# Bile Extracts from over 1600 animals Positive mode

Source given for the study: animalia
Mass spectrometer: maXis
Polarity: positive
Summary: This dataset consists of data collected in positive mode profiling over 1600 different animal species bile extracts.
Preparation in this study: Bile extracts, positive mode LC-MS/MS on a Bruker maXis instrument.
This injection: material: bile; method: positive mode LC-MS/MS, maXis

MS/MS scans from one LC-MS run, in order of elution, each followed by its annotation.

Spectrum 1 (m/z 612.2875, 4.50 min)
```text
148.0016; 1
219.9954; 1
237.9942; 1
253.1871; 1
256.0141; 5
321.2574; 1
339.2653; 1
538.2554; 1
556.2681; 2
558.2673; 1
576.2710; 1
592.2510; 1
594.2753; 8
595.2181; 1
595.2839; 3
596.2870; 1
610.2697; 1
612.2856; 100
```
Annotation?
Level 4: C35H41F3NO3P | [M+H]+.

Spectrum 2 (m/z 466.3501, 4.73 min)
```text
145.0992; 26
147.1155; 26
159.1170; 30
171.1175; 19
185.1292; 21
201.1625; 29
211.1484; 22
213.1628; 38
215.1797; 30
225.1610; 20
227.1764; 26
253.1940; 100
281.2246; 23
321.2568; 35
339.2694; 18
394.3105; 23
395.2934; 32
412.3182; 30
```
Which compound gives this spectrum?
Fragment formulas: 321.2568 C24H33+, 253.1940 C19H25+, 213.1628 C16H21+. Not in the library, but it fragments like Varanic acid (CC(CCC(O)C(C)C(=O)O)C1CCC2C3C(O)CC4CC(O)CCC4(C)C3CC(O)C12C) offset by -0.9840 = +HN -O. That gives C27H47NO5 ([M+H]+). Probably O replaced by NH (such as acid to amide); the site is not known. Treat the relationship as a lead only.

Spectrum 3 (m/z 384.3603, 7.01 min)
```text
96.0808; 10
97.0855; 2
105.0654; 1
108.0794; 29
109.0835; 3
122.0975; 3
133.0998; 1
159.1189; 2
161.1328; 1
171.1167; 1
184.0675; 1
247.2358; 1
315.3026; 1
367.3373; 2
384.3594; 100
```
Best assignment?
Main product ions: 367.3373 C27H43+, 161.1328 C12H17+, 133.0998 C10H13+, 122.0975 C8H12N+, 108.0794 C7H10N+, 96.0808 C6H10N+. Ion C27H46N+, likely [M+H]+ of C27H45N; structure open.
Ranked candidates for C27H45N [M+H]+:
  CC(C)CCCC(C)C1CCC2C3CCC4=CC(=N)CCC4(C)C3CCC12C (in silico): 0.16
  not listed: 0.84

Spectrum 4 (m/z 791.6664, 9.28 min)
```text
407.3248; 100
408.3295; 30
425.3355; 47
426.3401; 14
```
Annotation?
Composition C54H88NaO2+; not identified further. Likely class: Steroids and steroid derivatives.
